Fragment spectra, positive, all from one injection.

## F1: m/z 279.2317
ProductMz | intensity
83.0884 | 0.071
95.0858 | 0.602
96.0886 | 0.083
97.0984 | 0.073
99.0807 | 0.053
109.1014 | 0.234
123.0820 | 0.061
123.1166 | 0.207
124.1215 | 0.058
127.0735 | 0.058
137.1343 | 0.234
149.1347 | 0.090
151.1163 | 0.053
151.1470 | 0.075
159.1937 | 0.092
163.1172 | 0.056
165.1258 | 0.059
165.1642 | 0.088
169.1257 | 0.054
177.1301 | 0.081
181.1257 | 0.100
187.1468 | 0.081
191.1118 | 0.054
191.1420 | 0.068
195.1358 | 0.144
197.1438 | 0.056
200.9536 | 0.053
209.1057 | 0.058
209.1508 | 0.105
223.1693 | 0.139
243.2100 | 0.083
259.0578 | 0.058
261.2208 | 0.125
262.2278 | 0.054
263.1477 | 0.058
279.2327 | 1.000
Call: Composition C18H31O2+; not identified further. Elutes at 5.9 min.
Peak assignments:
- 279.2327 = C18H31O2+ precursor
- 261.2208 = C18H29O+ loss of H2O
- 243.2100 = C18H27+ loss of 2 H2O
- 223.1693 = C14H23O2+ loss of C4H8
- 195.1358 = C12H19O2+ loss of C6H12
- 191.1420 = C13H19O+ loss of C5H12O
- 165.1642 = C12H21+
- 165.1258 = C11H17O+
- 151.1470 = C11H19+
- 137.1343 = C10H17+
- 127.0735 = C7H11O2+
- 123.1166 = C9H15+
- 123.0820 = C8H11O+
- 109.1014 = C8H13+
- 99.0807 = C6H11O+
- 95.0858 = C7H11+

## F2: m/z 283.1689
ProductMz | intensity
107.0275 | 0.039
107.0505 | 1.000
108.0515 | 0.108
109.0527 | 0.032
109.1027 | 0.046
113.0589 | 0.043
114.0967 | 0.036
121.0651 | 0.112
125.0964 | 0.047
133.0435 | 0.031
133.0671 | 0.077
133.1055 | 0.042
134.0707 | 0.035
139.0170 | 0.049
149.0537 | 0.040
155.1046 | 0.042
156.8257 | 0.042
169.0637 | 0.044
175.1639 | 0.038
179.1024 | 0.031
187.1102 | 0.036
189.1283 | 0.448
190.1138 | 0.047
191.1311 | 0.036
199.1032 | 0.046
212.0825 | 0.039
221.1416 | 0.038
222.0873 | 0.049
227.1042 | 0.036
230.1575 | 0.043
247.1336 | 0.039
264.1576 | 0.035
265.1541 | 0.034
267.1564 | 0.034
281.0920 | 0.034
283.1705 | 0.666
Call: Composition C19H23O2+; not identified further. Elutes at 3.6 min.
Peak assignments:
- 283.1705 = C19H23O2+ precursor
- 189.1283 = C13H17O+ loss of C6H6O
- 169.0637 = C12H9O+
- 125.0964 = C8H13O+
- 121.0651 = C8H9O+
- 113.0589 = C6H9O2+
- 109.1027 = C8H13+
- 107.0505 = C7H7O+
Candidates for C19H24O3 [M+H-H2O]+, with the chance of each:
- Centrolobol, Oc1ccc(CCCCC(O)CCc2ccc(O)cc2)cc1 (0.10)
- something else (0.90)

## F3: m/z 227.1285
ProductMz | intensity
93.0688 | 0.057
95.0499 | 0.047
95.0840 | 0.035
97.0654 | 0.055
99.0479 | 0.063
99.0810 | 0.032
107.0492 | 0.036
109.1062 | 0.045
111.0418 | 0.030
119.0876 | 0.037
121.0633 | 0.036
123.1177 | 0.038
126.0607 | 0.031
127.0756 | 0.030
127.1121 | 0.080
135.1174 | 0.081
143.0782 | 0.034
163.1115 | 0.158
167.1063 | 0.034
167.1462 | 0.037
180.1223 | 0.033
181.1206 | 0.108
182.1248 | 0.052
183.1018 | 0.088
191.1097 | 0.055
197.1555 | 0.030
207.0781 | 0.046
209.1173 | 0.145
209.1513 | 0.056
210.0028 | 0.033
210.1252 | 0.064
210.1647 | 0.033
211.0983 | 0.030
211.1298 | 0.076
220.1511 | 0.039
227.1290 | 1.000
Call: Composition C12H19O4+; not identified further. Elutes at 3.7 min.
Peak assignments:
- 227.1290 = C12H19O4+ precursor
- 211.0983 = C11H15O4+ loss of CH4
- 209.1173 = C12H17O3+ loss of H2O
- 183.1018 = C10H15O3+ loss of C2H4O
- 181.1206 = C11H17O2+ loss of CH2O2
- 167.1063 = C10H15O2+ loss of C2H4O2
- 163.1115 = C11H15O+ loss of CH2O2 + H2O
- 135.1174 = C10H15+ loss of C2H4O4
- 127.1121 = C8H15O+
- 127.0756 = C7H11O2+
- 123.1177 = C9H15+
- 121.0633 = C8H9O+
- 107.0492 = C7H7O+
- 99.0810 = C6H11O+
- 97.0654 = C6H9O+
- 95.0840 = C7H11+
- 95.0499 = C6H7O+
- 93.0688 = C7H9+

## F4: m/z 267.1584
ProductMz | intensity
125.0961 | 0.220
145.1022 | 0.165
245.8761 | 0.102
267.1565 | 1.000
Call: Composition C15H23O4+; not identified further. Elutes at 7.9 min.
Peak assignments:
- 267.1565 = C15H23O4+ precursor
- 145.1022 = C11H13+
- 125.0961 = C8H13O+

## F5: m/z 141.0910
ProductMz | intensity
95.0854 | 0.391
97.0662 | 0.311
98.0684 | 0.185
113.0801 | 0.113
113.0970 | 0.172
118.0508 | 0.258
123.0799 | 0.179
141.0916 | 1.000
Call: Composition C8H13O2+; not identified further. Elutes at 1.7 min.
Peak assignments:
- 141.0916 = C8H13O2+ precursor
- 123.0799 = C8H11O+ loss of H2O
- 113.0970 = C7H13O+ loss of CO
- 97.0662 = C6H9O+ loss of C2H4O
- 95.0854 = C7H11+ loss of CH2O2

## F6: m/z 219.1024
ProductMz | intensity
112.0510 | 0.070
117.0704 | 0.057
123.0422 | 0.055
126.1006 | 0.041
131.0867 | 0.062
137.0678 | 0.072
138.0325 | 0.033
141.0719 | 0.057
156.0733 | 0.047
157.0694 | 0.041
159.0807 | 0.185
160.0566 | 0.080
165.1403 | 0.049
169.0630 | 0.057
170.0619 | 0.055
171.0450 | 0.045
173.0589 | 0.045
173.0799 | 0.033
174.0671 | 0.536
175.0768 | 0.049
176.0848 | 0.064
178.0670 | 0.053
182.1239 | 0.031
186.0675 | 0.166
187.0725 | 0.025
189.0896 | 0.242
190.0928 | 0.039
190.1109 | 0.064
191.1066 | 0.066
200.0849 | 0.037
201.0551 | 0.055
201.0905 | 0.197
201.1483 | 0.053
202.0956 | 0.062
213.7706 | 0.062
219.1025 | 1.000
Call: Composition C13H15O3+; not identified further. Elutes at 2.7 min.
Peak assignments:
- 219.1025 = C13H15O3+ precursor
- 201.0905 = C13H13O2+ loss of H2O
- 191.1066 = C12H15O2+ loss of CO
- 189.0896 = C12H13O2+ loss of CH2O
- 175.0768 = C11H11O2+ loss of C2H4O
- 173.0589 = C11H9O2+ loss of C2H6O
- 171.0450 = C11H7O2+ loss of C2H8O
- 169.0630 = C12H9O+ loss of CH6O2
- 159.0807 = C11H11O+ loss of C2H4O2
- 131.0867 = C10H11+ loss of C3H4O3
- 123.0422 = C7H7O2+ loss of C6H8O
- 117.0704 = C9H9+

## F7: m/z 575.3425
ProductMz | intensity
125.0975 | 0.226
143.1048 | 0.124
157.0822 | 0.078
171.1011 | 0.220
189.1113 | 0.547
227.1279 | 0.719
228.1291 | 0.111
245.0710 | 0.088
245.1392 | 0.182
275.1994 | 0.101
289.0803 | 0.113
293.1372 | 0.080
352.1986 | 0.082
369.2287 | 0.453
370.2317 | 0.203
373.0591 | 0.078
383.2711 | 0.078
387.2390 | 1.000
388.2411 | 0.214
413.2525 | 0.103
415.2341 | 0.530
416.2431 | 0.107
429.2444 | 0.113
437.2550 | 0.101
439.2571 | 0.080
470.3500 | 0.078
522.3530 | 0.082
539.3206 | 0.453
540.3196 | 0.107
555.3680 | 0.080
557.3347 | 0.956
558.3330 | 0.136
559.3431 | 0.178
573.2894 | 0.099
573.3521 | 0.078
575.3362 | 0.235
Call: Likely formula C29H50O11 ([M+H]+, ion C29H51O11+). Likely class: Glycerolipids. Elutes at 5.2 min.
Peak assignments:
- 575.3362 = C29H51O11+ precursor
- 557.3347 = C29H49O10+ loss of H2O
- 539.3206 = C29H47O9+ loss of 2 H2O
- 439.2571 = C20H39O10+
- 429.2444 = C22H37O8+
- 415.2341 = C21H35O8+
- 413.2525 = C22H37O7+
- 387.2390 = C20H35O7+
- 369.2287 = C20H33O6+
- 293.1372 = C16H21O5+
- 275.1994 = C18H27O2+
- 245.1392 = C12H21O5+
- 227.1279 = C12H19O4+
- 189.1113 = C9H17O4+
- 171.1011 = C9H15O3+
- 143.1048 = C8H15O2+
- 125.0975 = C8H13O+

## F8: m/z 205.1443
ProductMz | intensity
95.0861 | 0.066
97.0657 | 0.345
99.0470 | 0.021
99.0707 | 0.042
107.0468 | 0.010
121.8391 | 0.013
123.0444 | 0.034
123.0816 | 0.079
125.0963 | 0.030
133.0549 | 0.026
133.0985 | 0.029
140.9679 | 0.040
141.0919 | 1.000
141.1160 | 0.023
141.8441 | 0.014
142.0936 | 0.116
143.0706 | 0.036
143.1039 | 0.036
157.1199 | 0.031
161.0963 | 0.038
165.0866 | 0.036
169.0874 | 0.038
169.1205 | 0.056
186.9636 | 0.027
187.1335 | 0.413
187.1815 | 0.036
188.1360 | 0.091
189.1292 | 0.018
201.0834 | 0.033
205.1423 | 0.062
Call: Likely formula C10H20O4 ([M+H]+, ion C10H21O4+). Elutes at 2.7 min.
Peak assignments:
- 205.1423 = C10H21O4+ precursor
- 187.1335 = C10H19O3+ loss of H2O
- 169.1205 = C10H17O2+ loss of 2 H2O
- 141.0919 = C8H13O2+ loss of C2H8O2
- 123.0816 = C8H11O+ loss of C2H10O3
- 97.0657 = C6H9O+
- 95.0861 = C7H11+

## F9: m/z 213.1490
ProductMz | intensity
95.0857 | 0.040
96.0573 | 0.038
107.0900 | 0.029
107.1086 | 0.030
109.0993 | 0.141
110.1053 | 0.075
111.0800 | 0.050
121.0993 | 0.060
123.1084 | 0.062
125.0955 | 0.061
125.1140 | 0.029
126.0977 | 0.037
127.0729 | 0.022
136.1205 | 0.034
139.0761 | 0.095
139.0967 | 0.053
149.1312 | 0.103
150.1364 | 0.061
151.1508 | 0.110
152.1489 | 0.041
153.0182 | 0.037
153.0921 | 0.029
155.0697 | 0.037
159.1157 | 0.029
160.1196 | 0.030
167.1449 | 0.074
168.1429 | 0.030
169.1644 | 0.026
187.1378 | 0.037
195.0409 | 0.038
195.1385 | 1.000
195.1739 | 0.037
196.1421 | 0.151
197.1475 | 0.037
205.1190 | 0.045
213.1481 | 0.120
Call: Likely formula C12H20O3 ([M+H]+, ion C12H21O3+). Elutes at 4.9 min.
Peak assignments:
- 213.1481 = C12H21O3+ precursor
- 195.1385 = C12H19O2+ loss of H2O
- 167.1449 = C11H19O+ loss of CH2O2
- 149.1312 = C11H17+ loss of CH2O2 + H2O
- 139.0761 = C8H11O2+ loss of C4H10O
- 125.0955 = C8H13O+ loss of C4H8O2
- 121.0993 = C9H13+ loss of C3H8O3
- 111.0800 = C7H11O+

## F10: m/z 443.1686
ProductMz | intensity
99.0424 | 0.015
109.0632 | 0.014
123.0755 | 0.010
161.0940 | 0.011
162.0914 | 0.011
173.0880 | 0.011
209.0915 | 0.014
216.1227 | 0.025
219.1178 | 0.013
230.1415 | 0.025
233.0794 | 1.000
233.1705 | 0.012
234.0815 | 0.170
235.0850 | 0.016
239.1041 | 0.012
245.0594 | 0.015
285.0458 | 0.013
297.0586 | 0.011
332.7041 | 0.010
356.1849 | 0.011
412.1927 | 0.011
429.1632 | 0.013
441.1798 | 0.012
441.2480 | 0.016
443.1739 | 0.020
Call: Composition C22H28NaO8+; not identified further. Elutes at 3.3 min.

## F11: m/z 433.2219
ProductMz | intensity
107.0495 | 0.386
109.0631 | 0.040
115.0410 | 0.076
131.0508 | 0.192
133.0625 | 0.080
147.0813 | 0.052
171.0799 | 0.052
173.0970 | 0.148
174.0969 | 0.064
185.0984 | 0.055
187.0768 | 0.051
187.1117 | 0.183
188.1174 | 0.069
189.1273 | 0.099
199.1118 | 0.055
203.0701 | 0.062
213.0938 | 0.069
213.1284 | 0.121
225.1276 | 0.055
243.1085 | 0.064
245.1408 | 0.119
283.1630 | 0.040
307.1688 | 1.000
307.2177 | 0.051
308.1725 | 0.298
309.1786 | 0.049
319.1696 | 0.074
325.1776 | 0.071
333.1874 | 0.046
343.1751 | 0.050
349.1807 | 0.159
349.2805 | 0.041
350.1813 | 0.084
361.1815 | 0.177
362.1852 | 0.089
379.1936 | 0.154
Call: Likely formula C24H32O7 ([M+H]+, ion C24H33O7+). Elutes at 3.6 min.
Peak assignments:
- 379.1936 = C24H27O4+ loss of 3 H2O
- 361.1815 = C24H25O3+ loss of H8O4
- 349.1807 = C23H25O3+ loss of CH8O4
- 343.1751 = C17H27O7+ loss of C7H6
- 325.1776 = C21H25O3+
- 319.1696 = C22H23O2+
- 307.1688 = C21H23O2+
- 245.1408 = C12H21O5+
- 225.1276 = C16H17O+
- 213.1284 = C15H17O+
- 203.0701 = C12H11O3+
- 199.1118 = C14H15O+
- 189.1273 = C13H17O+
- 187.1117 = C13H15O+
- 187.0768 = C12H11O2+
- 173.0970 = C12H13O+
- 171.0799 = C12H11O+
- 147.0813 = C10H11O+
- 131.0508 = C9H7O+
- 109.0631 = C7H9O+
- 107.0495 = C7H7O+

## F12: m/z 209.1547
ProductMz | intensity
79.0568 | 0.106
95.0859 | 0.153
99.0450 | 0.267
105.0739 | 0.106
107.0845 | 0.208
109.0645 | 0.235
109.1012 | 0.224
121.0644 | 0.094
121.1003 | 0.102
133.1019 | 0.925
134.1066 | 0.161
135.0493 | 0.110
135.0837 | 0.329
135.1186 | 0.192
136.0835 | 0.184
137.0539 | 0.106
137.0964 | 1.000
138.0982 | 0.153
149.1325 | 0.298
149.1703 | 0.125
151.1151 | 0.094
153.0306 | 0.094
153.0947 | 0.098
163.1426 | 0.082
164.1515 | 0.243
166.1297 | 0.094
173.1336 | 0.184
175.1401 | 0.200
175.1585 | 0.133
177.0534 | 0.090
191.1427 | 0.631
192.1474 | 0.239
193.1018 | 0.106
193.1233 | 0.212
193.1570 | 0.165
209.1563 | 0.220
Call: Composition C13H21O2+; not identified further. Elutes at 3.6 min.
Peak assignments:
- 193.1233 = C12H17O2+ loss of CH4
- 191.1427 = C13H19O+ loss of H2O
- 173.1336 = C13H17+ loss of 2 H2O
- 149.1325 = C11H17+ loss of C2H4O2
- 137.0964 = C9H13O+ loss of C4H8O
- 135.1186 = C10H15+ loss of C3H6O2
- 133.1019 = C10H13+ loss of C3H8O2
- 121.1003 = C9H13+ loss of C4H8O2
- 121.0644 = C8H9O+ loss of C5H12O
- 109.1012 = C8H13+
- 109.0645 = C7H9O+
- 107.0845 = C8H11+
- 99.0450 = C5H7O2+
- 95.0859 = C7H11+

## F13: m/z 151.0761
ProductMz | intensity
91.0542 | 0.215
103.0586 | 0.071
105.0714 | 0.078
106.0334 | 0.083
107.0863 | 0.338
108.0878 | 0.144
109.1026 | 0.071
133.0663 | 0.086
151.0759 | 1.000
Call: Likely formula C9H10O2 ([M+H]+, ion C9H11O2+). Likely class: Benzene and substituted derivatives. Elutes at 3.9 min.
Peak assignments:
- 151.0759 = C9H11O2+ precursor
- 133.0663 = C9H9O+ loss of H2O
- 107.0863 = C8H11+ loss of CO2
- 105.0714 = C8H9+ loss of CH2O2
- 91.0542 = C7H7+ loss of C2H4O2
Candidates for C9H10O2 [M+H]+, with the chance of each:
- 3,4-Dimethylbenzoic acid, Cc1ccc(C(=O)O)cc1C (0.10)
- 3,5-dimethylbenzoic acid, Cc1cc(C)cc(C(=O)O)c1 (0.05)
- something else (0.85)

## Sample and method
Acquired on: maXis
This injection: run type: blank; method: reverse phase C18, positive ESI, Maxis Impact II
Dataset: Lululemon clothes study
